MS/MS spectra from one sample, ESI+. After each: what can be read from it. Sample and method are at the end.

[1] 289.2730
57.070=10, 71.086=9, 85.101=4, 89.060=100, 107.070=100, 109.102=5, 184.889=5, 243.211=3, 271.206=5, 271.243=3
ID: Assigned ions: 109.102 C8H13+, 107.070 C4H11O3+, 71.086 C5H11+, 57.070 C4H9+. C17H37O3+; most likely C17H36O3 as [M+H]+. No structure assigned. Retention 5.2 min.
Chance of each structure for C17H36O3 [M+H]+: 2-(2-tridecoxyethoxy)ethanol, CCCCCCCCCCCCCOCCOCCO, p=41%; 2-[2-(11-methyldodecoxy)ethoxy]ethanol, CC(C)CCCCCCCCCCOCCOCCO, p=4%; not listed, p=55%

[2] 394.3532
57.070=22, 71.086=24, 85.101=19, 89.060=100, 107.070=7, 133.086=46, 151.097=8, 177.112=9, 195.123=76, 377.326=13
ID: Main product ions: 195.123 C8H19O5+, 85.101 C6H13+, 71.086 C5H11+, 57.070 C4H9+. C21H48NO5+; most likely C21H44O5 as [M+NH4]+. No structure assigned. Likely class: Organooxygen compounds. Retention 5.2 min.
Chance of each structure for C21H44O5 [M+NH4]+: 2-[2-[2-(2-tridecoxyethoxy)ethoxy]ethoxy]ethanol, CCCCCCCCCCCCCOCCOCCOCCOCCO, p=30%; 2-[2-[2-[2-(11-methyldodecoxy)ethoxy]ethoxy]ethoxy]ethanol, CC(C)CCCCCCCCCCOCCOCCOCCOCCO, p=5%; not listed, p=65%

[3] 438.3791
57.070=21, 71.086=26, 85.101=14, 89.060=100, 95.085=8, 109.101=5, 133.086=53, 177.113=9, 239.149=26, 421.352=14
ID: Main product ions: 239.149 C10H23O6+, 71.086 C5H11+, 57.070 C4H9+. C23H52NO6+; most likely C23H48O6 as [M+NH4]+. No structure assigned. Likely class: Organooxygen compounds. Retention 5.2 min.
Chance of each structure for C23H48O6 [M+NH4]+: 2-[2-[2-[2-(2-tridecoxyethoxy)ethoxy]ethoxy]ethoxy]ethanol, CCCCCCCCCCCCCOCCOCCOCCOCCOCCO, p=30%; not listed, p=70%

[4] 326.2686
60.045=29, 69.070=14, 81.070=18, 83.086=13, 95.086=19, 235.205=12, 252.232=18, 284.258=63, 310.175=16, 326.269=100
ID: Peaks explained: 284.258 C17H34NO2+, 252.232 C16H30NO+, 95.086 C7H11+, 60.045 C2H6NO+. Ion formula C19H36NO3+; adduct and structure open. Retention 5.2 min.

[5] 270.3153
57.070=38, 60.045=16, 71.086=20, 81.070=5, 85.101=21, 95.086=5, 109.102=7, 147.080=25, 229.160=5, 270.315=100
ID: Fragment formulas: 85.101 C6H13+, 71.086 C5H11+, 57.070 C4H9+. Ion formula C18H40N+; adduct and structure open. Likely class: Organonitrogen compounds. Retention 5.2 min.

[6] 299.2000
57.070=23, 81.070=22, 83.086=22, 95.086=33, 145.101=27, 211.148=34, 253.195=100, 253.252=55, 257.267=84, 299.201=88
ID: Assigned ions: 253.195 C19H25+, 211.148 C16H19+, 95.086 C7H11+. Ion formula C20H27O2+; adduct and structure open. Retention 5.2 min.
Chance of each structure: CC(C)c1ccc2c(c1)C(O)CC1C(C)(C(=O)O)CCCC21C as [M+H-H2O]+, p=8%; CC(C)(O)c1ccc2c(c1)CCC1C(C)(C(=O)O)CCCC21C as [M+H-H2O]+, p=7%; CC(C)c1ccc2c(c1)CC1OC(=O)C3(C)CCCC2(C)C13 as [M+H]+, p=7%; not listed, p=78%

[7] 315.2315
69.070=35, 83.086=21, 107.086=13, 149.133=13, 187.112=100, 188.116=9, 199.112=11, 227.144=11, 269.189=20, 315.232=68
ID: Fragments: 269.189 C19H25O+, 187.112 C13H15O+, 149.133 C11H17+, 107.086 C8H11+, 83.086 C6H11+, 69.070 C5H9+. Ion formula C21H31O2+; adduct and structure open. Retention 5.3 min.

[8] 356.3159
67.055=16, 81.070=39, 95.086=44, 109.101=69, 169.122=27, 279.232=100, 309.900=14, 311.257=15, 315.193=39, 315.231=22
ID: Main product ions: 279.232 C18H31O2+, 109.101 C8H13+, 95.086 C7H11+. Ion formula C21H42NO3+; adduct and structure open. Retention 5.3 min.

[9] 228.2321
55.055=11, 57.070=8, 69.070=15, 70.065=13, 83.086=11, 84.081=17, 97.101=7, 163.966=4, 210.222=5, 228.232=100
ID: Ion formula C14H30NO+; adduct and structure open. Retention 5.4 min.

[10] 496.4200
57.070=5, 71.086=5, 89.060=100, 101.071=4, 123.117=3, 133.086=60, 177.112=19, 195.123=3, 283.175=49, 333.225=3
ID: Main product ions: 283.175 C12H27O7+, 71.086 C5H11+, 57.070 C4H9+. C26H58NO7+; most likely C26H54O7 as [M+NH4]+. No structure assigned. Likely class: Organooxygen compounds. Retention 5.4 min.
Chance of each structure for C26H54O7 [M+NH4]+: 3,6,9,12,15,18-Hexaoxadotriacontan-1-ol, CCCCCCCCCCCCCCOCCOCCOCCOCCOCCOCCO, p=30%; CCCCCCCCCCCCC(C)OCCOCCOCCOCCOCCOCCO (in silico), p=7%; not listed, p=63%

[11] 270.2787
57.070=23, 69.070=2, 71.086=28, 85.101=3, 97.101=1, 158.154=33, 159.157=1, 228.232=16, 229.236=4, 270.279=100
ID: C17H36NO+; most likely C17H35NO as [M+H]+. No structure assigned. Retention 5.4 min.

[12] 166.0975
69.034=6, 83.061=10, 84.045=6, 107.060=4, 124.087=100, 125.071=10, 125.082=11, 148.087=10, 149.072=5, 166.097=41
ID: Fragment formulas: 148.087 C8H10N3+, 124.087 C6H10N3+, 83.061 C4H7N2+. C8H12N3O+; most likely C8H11N3O as [M+H]+. No structure assigned. Retention 5.4 min.
Chance of each structure for C8H11N3O [M+H]+: N-(2,5-dimethylpyrimidin-4-yl)acetamide, CC(=O)Nc1nc(C)ncc1C (in silico), p=9%; CC(=O)Nc1cnc(C)nc1C (in silico), p=4%; CC(=O)Nc1nc(C)cnc1C (in silico), p=4%; not listed, p=83%

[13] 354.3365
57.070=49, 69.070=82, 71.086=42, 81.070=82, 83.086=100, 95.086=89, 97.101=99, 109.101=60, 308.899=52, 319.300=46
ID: Main product ions: 97.101 C7H13+, 83.086 C6H11+. Level 3: related to FA 22:1 amide, with +O (+15.9949 Da). 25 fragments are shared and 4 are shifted. Likely C22H43NO2, observed as [M+H]+. The scaffold is a hypothesis. Retention 5.4 min.

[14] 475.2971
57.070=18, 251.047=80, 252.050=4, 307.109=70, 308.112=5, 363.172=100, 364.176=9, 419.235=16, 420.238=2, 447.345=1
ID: Assigned ions: 363.172 C20H28O4P+, 307.109 C16H20O4P+, 251.047 C12H12O4P+, 57.070 C4H9+. C28H44O4P+; most likely C28H43O4P as [M+H]+. No structure assigned. Likely class: Organic phosphoric acids and derivatives. Retention 5.5 min.
Chance of each structure for C28H43O4P [M+H]+: bis(2,4-ditert-butylphenyl) hydrogen phosphate, CC(C)(C)c1ccc(OP(=O)(O)Oc2ccc(C(C)(C)C)cc2C(C)(C)C)c(C(C)(C)C)c1, p=30%; bis(2,6-ditert-butylphenyl) hydrogen phosphate, CC(C)(C)c1cccc(C(C)(C)C)c1OP(=O)(O)Oc1c(C(C)(C)C)cccc1C(C)(C)C, p=7%; CC(C)(C)CC(C)(C)c1ccc(OP(=O)(O)Oc2ccc(C(C)(C)CC(C)(C)C)cc2)cc1, p=4%; bis(3,5-ditert-butylphenyl) hydrogen phosphate, CC(C)(C)c1cc(OP(=O)(O)Oc2cc(C(C)(C)C)cc(C(C)(C)C)c2)cc(C(C)(C)C)c1, p=3%; not listed, p=56%

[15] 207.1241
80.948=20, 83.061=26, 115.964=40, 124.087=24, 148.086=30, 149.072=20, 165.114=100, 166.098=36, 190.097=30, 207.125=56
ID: Main product ions: 190.097 C10H12N3O+, 166.098 C8H12N3O+, 165.114 C8H13N4+, 148.086 C8H10N3+, 124.087 C6H10N3+, 83.061 C4H7N2+. Ion formula C10H15N4O+; adduct and structure open. Retention 5.5 min.

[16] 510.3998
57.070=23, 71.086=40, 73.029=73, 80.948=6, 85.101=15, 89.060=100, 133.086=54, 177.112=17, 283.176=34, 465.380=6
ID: Peaks explained: 133.086 C6H13O3+, 89.060 C4H9O2+, 73.029 C3H5O2+, 71.086 C5H11+. C26H56NO8+; most likely C26H52O8 as [M+NH4]+. No structure assigned. Likely class: Carboxylic acids and derivatives. Retention 5.5 min.
Chance of each structure for C26H52O8 [M+NH4]+: CCCCCCCCCCCCCOCCOCCOCCOCCOCCOCCOC=O (in silico), p=5%; CCCCCCCCCCCCCC(=O)OCCOCCOCCOCCOCCOCCO, p=5%; not listed, p=90%

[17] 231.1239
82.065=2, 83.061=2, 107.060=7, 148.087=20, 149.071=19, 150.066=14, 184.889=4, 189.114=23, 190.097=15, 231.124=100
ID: Peaks explained: 189.114 C10H13N4+, 149.071 C8H9N2O+, 148.087 C8H10N3+. Ion formula C12H15N4O+; adduct and structure open. Retention 5.5 min.

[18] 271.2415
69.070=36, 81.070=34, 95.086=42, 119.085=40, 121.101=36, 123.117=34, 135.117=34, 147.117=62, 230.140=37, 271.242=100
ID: Peaks explained: 147.117 C11H15+, 95.086 C7H11+. Ion formula C20H31+; adduct and structure open. Retention 5.6 min.

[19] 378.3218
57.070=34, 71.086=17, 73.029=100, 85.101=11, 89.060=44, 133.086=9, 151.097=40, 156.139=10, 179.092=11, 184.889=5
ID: Peaks explained: 151.097 C6H15O4+, 73.029 C3H5O2+, 71.086 C5H11+, 57.070 C4H9+. C20H44NO5+; most likely C20H40O5 as [M+NH4]+. No structure assigned. Retention 5.6 min.
Chance of each structure for C20H40O5 [M+NH4]+: CCCCCCCCCCCCCOCCOCCOCCOC=O (in silico), p=17%; not listed, p=83%

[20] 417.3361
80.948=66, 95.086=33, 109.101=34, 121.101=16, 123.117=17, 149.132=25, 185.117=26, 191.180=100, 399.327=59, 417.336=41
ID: Main product ions: 399.327 C27H43O2+, 191.180 C14H23+, 109.101 C8H13+, 95.086 C7H11+. Ion formula C27H45O3+; adduct and structure open. Likely class: Prenol lipids. Retention 5.7 min.

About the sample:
Source given for the study: environmental samples
Mass spectrometer: Q Exactive
Preparation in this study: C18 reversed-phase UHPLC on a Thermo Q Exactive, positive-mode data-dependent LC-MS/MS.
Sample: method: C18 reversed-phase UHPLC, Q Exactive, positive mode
Project: EMP 500 Metabolomics
